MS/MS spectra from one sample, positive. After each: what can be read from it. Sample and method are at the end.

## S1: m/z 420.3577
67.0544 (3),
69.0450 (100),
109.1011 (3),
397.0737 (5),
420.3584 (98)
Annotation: Best formula C25H45N3O2 as [M+H]+; not identified further. Eluted at 322 s.
Peaks: 420.3584 precursor; 69.0450 C3H5N2+

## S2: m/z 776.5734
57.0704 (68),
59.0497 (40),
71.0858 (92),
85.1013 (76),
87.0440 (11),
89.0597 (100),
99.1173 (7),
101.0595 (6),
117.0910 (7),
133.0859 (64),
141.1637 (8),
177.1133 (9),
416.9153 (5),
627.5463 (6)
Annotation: Ion C38H82NO14+, likely [M+NH4]+ of C38H78O14; structure open. Class: Organooxygen compounds. Estimated probability 0.90. Eluted at 412 s.
Possible structures for C38H78O14 [M+NH4]+ (probability): CCCCCCCCCCCCOCCOCCOCCOCCOCCOCCOCCOCCOCCOCCOCCOCCOCCO (47%); other (53%)
Peaks: 141.1637 C10H21+; 133.0859 C6H13O3+; 117.0910 C6H13O2+; 101.0595 C5H9O2+; 99.1173 C7H15+; 89.0597 C4H9O2+; 87.0440 C4H7O2+; 85.1013 C6H13+; 71.0858 C5H11+; 59.0497 C3H7O+; 57.0704 C4H9+

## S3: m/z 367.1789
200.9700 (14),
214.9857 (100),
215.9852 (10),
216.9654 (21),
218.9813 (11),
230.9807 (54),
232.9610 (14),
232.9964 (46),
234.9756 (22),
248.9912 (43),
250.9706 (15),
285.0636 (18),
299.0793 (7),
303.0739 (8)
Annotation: No annotation. Eluted at 368 s.

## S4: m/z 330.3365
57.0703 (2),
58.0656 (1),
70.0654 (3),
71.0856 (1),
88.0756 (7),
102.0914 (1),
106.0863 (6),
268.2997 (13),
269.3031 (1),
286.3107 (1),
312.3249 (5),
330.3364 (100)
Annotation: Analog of Lauryldiethanolamine (CCCCCCCCCCCCN(CCO)CCO); mass difference +56.0626, +C4H8. Likely C20H43NO2, observed as [M+H]+. The formula is firmer than the structure. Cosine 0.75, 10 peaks. Eluted at 397 s.
Peaks: 330.3364 precursor; 286.3107 C18H40NO+ loss of C2H4O; 268.2997 C18H38N+ loss of C2H6O2; 106.0863 C4H12NO2+; 102.0914 C5H12NO+; 88.0756 C4H10NO+; 71.0856 C5H11+; 70.0654 C4H8N+; 58.0656 C3H8N+; 57.0703 C4H9+

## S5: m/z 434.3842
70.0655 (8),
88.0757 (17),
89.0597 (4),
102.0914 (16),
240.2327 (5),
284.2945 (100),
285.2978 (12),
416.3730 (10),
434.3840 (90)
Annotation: Ion C24H52NO5+, likely [M+H]+ of C24H51NO5; structure open. Estimated probability 0.90. Eluted at 351 s.
Possible structures for C24H51NO5 [M+H]+ (probability): CCCCCCCCCCCCCCN(CCO)CCOCCOCCOCCO (30%); CCCCCCCCCCCCCCN(CCOCCO)CCOCCOCCO (in silico) (8%); other (62%)
Peaks: 434.3840 precursor; 416.3730 C24H50NO4+ loss of H2O; 284.2945 C18H38NO+; 102.0914 C5H12NO+; 88.0757 C4H10NO+; 70.0655 C4H8N+

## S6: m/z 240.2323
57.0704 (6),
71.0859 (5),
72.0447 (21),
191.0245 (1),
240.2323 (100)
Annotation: Composition C15H30NO+; not identified further. Estimated probability 1.00. Eluted at 380 s.
Peaks: 240.2323 precursor; 72.0447 C3H6NO+; 71.0859 C5H11+; 57.0704 C4H9+

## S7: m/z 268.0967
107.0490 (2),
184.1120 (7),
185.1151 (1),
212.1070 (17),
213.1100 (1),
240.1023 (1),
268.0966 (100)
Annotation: Composition C16H14NO3+; not identified further. Class: Coumarins and derivatives. Estimated probability 0.99. Eluted at 318 s.
Peaks: 268.0966 precursor; 240.1023 C15H14NO2+ loss of CO; 212.1070 C14H14NO+ loss of C2O2; 184.1120 C13H14N+ loss of C3O3; 107.0490 C7H7O+

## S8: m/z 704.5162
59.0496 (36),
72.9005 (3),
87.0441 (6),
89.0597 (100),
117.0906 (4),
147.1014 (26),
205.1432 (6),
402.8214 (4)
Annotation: Ion C34H74NO13+, likely [M+NH4]+ of C34H70O13; structure open. Class: Organooxygen compounds. Estimated probability 0.91. Eluted at 316 s.
Peaks: 205.1432 C10H21O4+; 147.1014 C7H15O3+; 89.0597 C4H9O2+; 87.0441 C4H7O2+; 59.0496 C3H7O+

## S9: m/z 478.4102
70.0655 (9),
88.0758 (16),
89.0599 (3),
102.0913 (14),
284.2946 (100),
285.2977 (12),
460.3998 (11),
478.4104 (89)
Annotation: Formula C26H55NO6 ([M+H]+), rings plus double bonds: 0. No structure assigned. Eluted at 353 s.
Peaks: 478.4104 precursor; 460.3998 C26H54NO5+ loss of H2O; 284.2946 C18H38NO+; 102.0913 C5H12NO+; 88.0758 C4H10NO+; 70.0655 C4H8N+

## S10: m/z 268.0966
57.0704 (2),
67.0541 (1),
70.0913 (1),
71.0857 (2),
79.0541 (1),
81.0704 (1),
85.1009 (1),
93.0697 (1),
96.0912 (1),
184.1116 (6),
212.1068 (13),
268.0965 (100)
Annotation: Composition C16H14NO3+; not identified further. Class: Coumarins and derivatives. Estimated probability 1.00. Eluted at 339 s.
Peaks: 268.0965 precursor; 212.1068 C14H14NO+ loss of C2O2; 184.1116 C13H14N+ loss of C3O3; 93.0697 C7H9+; 81.0704 C6H9+; 79.0541 C6H7+; 67.0541 C5H7+

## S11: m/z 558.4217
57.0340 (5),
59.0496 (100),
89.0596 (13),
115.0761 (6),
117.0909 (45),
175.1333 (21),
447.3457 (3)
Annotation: Best structure, with high confidence: PPG (9), CC(O)COC(C)COC(C)COC(C)COC(C)COC(C)COC(C)COC(C)COC(C)CO (C27H56O10, [M+NH4]+). Class: Organooxygen compounds. Estimated probability 0.96. Eluted at 299 s.
Possible structures for C27H56O10 [M+NH4]+ (probability): PPG (9), CC(O)COC(C)COC(C)COC(C)COC(C)COC(C)COC(C)COC(C)COC(C)CO (96%); other (4%)
Peaks: 175.1333 C9H19O3+; 117.0909 C6H13O2+; 115.0761 C6H11O2+; 89.0596 C4H9O2+ (piece *COC(C)CO); 59.0496 C3H7O+; 57.0340 C3H5O+

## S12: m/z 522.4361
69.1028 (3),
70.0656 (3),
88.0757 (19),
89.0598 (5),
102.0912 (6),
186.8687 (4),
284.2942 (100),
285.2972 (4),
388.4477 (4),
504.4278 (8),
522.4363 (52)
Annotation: Formula C28H59NO7 ([M+H]+), rings plus double bonds: 0. No structure assigned. Eluted at 354 s.
Peaks: 522.4363 precursor; 504.4278 C28H58NO6+ loss of H2O; 284.2942 C18H38NO+; 102.0912 C5H12NO+; 88.0757 C4H10NO+

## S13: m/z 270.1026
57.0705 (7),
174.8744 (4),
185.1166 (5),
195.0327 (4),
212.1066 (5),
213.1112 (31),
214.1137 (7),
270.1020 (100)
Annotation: No confident match or formula. Eluted at 329 s.

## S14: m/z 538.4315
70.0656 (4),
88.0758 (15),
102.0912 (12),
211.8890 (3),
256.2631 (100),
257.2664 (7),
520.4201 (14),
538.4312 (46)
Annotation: Formula C28H59NO8 ([M+H]+), rings plus double bonds: 0. No structure assigned. Eluted at 315 s.
Peaks: 538.4312 precursor; 520.4201 C28H58NO7+ loss of H2O; 256.2631 C16H34NO+; 102.0912 C5H12NO+; 88.0758 C4H10NO+; 70.0656 C4H8N+

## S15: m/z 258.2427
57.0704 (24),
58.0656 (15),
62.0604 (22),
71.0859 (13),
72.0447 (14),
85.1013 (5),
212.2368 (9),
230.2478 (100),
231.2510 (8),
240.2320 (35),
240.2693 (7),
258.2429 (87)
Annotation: Ion C15H32NO2+, likely [M+H]+ of C15H31NO2; structure open. Class: Carboxylic acids and derivatives. Estimated probability 0.93. Eluted at 377 s.
Possible structures for C15H31NO2 [M+H]+ (probability): CCCCCCCCCCCCN(C=O)CCO (in silico) (20%); other (80%)
Peaks: 258.2429 precursor; 240.2320 C15H30NO+ loss of H2O; 230.2478 C14H32NO+ loss of CO; 212.2368 C14H30N+ loss of CH2O2; 85.1013 C6H13+; 72.0447 C3H6NO+; 71.0859 C5H11+; 62.0604 C2H8NO+; 58.0656 C3H8N+; 57.0704 C4H9+

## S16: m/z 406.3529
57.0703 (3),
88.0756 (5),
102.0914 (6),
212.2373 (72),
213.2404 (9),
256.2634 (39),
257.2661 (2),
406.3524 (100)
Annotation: Ion C22H48NO5+, likely [M+H]+ of C22H47NO5; structure open. Estimated probability 0.86. Eluted at 320 s.
Possible structures for C22H47NO5 [M+H]+ (probability): CCCCCCCCCCCCNCCOCCOCCOCCOCCO (in silico) (23%); other (77%)
Peaks: 406.3524 precursor; 256.2634 C16H34NO+; 212.2373 C14H30N+; 102.0914 C5H12NO+; 88.0756 C4H10NO+; 57.0703 C4H9+

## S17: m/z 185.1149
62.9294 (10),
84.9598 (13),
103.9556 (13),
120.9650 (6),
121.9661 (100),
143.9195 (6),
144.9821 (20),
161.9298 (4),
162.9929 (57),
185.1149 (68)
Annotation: No annotation. Eluted at 362 s.

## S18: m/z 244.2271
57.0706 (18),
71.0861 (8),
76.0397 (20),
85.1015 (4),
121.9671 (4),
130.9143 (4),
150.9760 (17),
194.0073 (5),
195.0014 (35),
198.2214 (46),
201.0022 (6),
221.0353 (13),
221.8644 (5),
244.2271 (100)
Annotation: Ion C14H30NO2+, likely [M+H]+ of C14H29NO2; structure open. Class: Carboxylic acids and derivatives. Estimated probability 0.98. Eluted at 303 s.
Possible structures for C14H29NO2 [M+H]+ (probability): 2-(dodecylamino)acetic acid, CCCCCCCCCCCCNCC(=O)O (29%); other (71%)
Peaks: 244.2271 precursor; 198.2214 C13H28N+ loss of CH2O2; 85.1015 C6H13+; 76.0397 C2H6NO2+; 71.0861 C5H11+; 57.0706 C4H9+

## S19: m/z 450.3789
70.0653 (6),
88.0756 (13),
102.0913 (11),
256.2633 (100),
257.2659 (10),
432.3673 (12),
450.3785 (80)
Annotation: Ion C24H52NO6+, likely [M+H]+ of C24H51NO6; structure open. Estimated probability 0.90. Eluted at 314 s.
Possible structures for C24H51NO6 [M+H]+ (probability): CCCCCCCCCCCCN(CCOCCOCCO)CCOCCOCCO (16%); CCCCCCCCCCCCN(CCOCCO)CCOCCOCCOCCO (in silico) (15%); other (69%)
Peaks: 450.3785 precursor; 432.3673 C24H50NO5+ loss of H2O; 256.2633 C16H34NO+; 102.0913 C5H12NO+; 88.0756 C4H10NO+; 70.0653 C4H8N+

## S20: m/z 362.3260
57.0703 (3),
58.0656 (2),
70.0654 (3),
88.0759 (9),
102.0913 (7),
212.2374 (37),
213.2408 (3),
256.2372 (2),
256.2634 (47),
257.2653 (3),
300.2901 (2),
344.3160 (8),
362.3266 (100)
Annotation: Ion C20H44NO4+, likely [M+H]+ of C20H43NO4; structure open. Estimated probability 0.97. Eluted at 323 s.
Possible structures for C20H43NO4 [M+H]+ (probability): CCCCCCCCCCCCN(CCO)CCOCCOCCO (in silico) (18%); CCCCCCCCCCCCN(CCOCCO)CCOCCO (8%); other (74%)
Peaks: 362.3266 precursor; 344.3160 C20H42NO3+ loss of H2O; 256.2634 C16H34NO+; 212.2374 C14H30N+; 102.0913 C5H12NO+; 88.0759 C4H10NO+; 70.0654 C4H8N+; 58.0656 C3H8N+; 57.0703 C4H9+

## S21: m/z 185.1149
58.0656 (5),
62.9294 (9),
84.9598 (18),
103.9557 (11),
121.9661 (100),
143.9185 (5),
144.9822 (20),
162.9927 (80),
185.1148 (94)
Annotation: No annotation. Eluted at 286 s.

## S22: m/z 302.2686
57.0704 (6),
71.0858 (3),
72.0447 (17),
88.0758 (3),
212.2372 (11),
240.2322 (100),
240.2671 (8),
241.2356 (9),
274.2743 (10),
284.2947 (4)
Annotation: Ion C17H36NO3+, likely [M+H]+ of C17H35NO3; structure open. Estimated probability 0.92. Eluted at 381 s.
Peaks: 274.2743 C16H36NO2+ loss of CO; 240.2322 C15H30NO+ loss of C2H6O2; 212.2372 C14H30N+ loss of C3H6O3; 72.0447 C3H6NO+; 57.0704 C4H9+

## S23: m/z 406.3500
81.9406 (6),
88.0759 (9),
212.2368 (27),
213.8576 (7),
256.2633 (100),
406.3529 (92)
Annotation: Unassigned. Eluted at 344 s.

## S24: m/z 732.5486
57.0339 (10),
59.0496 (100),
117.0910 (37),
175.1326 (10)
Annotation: Best structure, with high confidence: PPG (12), CC(O)COC(C)COC(C)COC(C)COC(C)COC(C)COC(C)COC(C)COC(C)COC(C)COC(C)COC(C)CO (C36H74O13, [M+NH4]+). Class: Organooxygen compounds. Estimated probability 0.95. Eluted at 348 s.
Possible structures for C36H74O13 [M+NH4]+ (probability): PPG (12), CC(O)COC(C)COC(C)COC(C)COC(C)COC(C)COC(C)COC(C)COC(C)COC(C)COC(C)COC(C)CO (95%); other (5%)
Peaks: 175.1326 C9H19O3+; 117.0910 C6H13O2+; 59.0496 C3H7O+; 57.0339 C3H5O+

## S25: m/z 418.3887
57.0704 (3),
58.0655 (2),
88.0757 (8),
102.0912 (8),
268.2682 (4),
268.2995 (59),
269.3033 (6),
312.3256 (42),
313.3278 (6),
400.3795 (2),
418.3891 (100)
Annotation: Ion C24H52NO4+, likely [M+H]+ of C24H51NO4; structure open. Estimated probability 0.72. Eluted at 402 s.
Possible structures for C24H51NO4 [M+H]+ (probability): CCCCCCCCCCCCCCCCN(CCOCCO)CCOCCO (15%); other (85%)
Peaks: 418.3891 precursor; 312.3256 C20H42NO+; 268.2995 C18H38N+; 102.0912 C5H12NO+; 88.0757 C4H10NO+; 57.0704 C4H9+

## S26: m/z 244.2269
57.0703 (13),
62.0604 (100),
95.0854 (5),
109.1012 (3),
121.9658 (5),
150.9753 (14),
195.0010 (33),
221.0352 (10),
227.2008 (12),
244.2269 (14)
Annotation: Fragments are those of a N-acylethanolamine. Mass fits NAE 12:0, C14H29NO2, as [M+H]+. Eluted at 339 s.
Peaks: 244.2269 precursor; 227.2008 C14H27O2+ loss of NH3; 95.0854 C7H11+; 62.0604 C2H8NO+; 57.0703 C4H9+

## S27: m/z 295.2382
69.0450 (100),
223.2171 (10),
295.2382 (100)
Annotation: Composition C17H31N2O2+; not identified further. Estimated probability 0.94. Eluted at 320 s.
Possible structures for C17H30N2O2 [M+H]+ (probability): 14-imidazol-1-yltetradecanoic acid, O=C(O)CCCCCCCCCCCCCn1ccnc1 (49%); 2-imidazol-1-yltetradecanoic acid, CCCCCCCCCCCCC(C(=O)O)n1ccnc1 (20%); other (31%)
Peaks: 295.2382 precursor; 223.2171 C14H27N2+ loss of C3H4O2; 69.0450 C3H5N2+

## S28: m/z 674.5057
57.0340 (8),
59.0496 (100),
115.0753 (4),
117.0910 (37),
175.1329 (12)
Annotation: Best structure, with high confidence: PPG (11), CC(O)COC(C)COC(C)COC(C)COC(C)COC(C)COC(C)COC(C)COC(C)COC(C)COC(C)CO (C33H68O12, [M+NH4]+). Class: Organooxygen compounds. Estimated probability 0.94. Eluted at 331 s.
Possible structures for C33H68O12 [M+NH4]+ (probability): PPG (11), CC(O)COC(C)COC(C)COC(C)COC(C)COC(C)COC(C)COC(C)COC(C)COC(C)COC(C)CO (94%); other (6%)
Peaks: 175.1329 C9H19O3+; 117.0910 C6H13O2+; 59.0496 C3H7O+; 57.0340 C3H5O+

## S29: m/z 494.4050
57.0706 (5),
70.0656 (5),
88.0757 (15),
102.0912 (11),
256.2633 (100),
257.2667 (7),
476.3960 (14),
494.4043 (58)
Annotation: C26H56NO7+ fits the precursor and fragments; [M+H]+ of C26H55NO7. Structure not assigned. Eluted at 315 s.
Peaks: 494.4043 precursor; 476.3960 C26H54NO6+ loss of H2O; 256.2633 C16H34NO+; 102.0912 C5H12NO+; 88.0757 C4H10NO+; 70.0656 C4H8N+; 57.0706 C4H9+

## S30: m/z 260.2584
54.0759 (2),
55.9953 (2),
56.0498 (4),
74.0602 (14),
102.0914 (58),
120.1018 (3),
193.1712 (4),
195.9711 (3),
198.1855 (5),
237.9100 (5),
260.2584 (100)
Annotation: Ion C15H34NO2+, likely [M+H]+ of C15H33NO2; structure open. Estimated probability 0.95. Eluted at 290 s.
Possible structures for C15H33NO2 [M+H]+ (probability): 2-(3-decoxypropylamino)ethanol, CCCCCCCCCCOCCCNCCO (14%); other (86%)
Peaks: 260.2584 precursor; 198.1855 C12H24NO+ loss of C3H10O; 120.1018 C5H14NO2+; 102.0914 C5H12NO+; 74.0602 C3H8NO+; 56.0498 C3H6N+

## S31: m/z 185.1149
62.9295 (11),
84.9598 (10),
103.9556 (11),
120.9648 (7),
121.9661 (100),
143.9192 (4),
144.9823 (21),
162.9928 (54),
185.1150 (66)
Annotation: No annotation. Eluted at 351 s.

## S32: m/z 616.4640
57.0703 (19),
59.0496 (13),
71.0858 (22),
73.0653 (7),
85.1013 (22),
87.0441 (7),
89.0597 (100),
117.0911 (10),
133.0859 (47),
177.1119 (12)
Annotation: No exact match. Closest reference: Polidocanol, CCCCCCCCCCCCOCCOCCOCCOCCOCCOCCOCCOCCOCCO ([M+NH4]+ 600.4681), shifted by +15.9949 (+O). Ion C30H66NO11+, neutral C30H62O11. Probably an extra oxygen (hydroxylated or oxidized form); the site is not known. The scaffold is a hypothesis. Eluted at 374 s.
Peaks: 177.1119 C8H17O4+; 133.0859 C6H13O3+; 117.0911 C6H13O2+; 89.0597 C4H9O2+; 87.0441 C4H7O2+; 85.1013 C6H13+; 73.0653 C4H9O+; 71.0858 C5H11+; 59.0496 C3H7O+; 57.0703 C4H9+

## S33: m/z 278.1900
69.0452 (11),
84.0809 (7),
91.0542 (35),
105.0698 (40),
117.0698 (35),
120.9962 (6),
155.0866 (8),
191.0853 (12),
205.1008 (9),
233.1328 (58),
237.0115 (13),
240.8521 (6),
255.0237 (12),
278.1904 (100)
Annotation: Composition C20H24N+; not identified further. Class: Dibenzocycloheptenes. Estimated probability 1.00. Eluted at 308 s.
Peaks: 278.1904 precursor; 233.1328 C18H17+ loss of C2H7N; 205.1008 C16H13+ loss of C4H11N; 191.0853 C15H11+ loss of C5H13N; 117.0698 C9H9+; 105.0698 C8H9+; 91.0542 C7H7+; 84.0809 C5H10N+

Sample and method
MS platform: Q Exactive
Sample metadata: material: standard mix; method: C18 reverse phase, positive mode, Q Exactive; run type: standard
Dataset: CMI - SEED - Cecum Metabolomics
Accession: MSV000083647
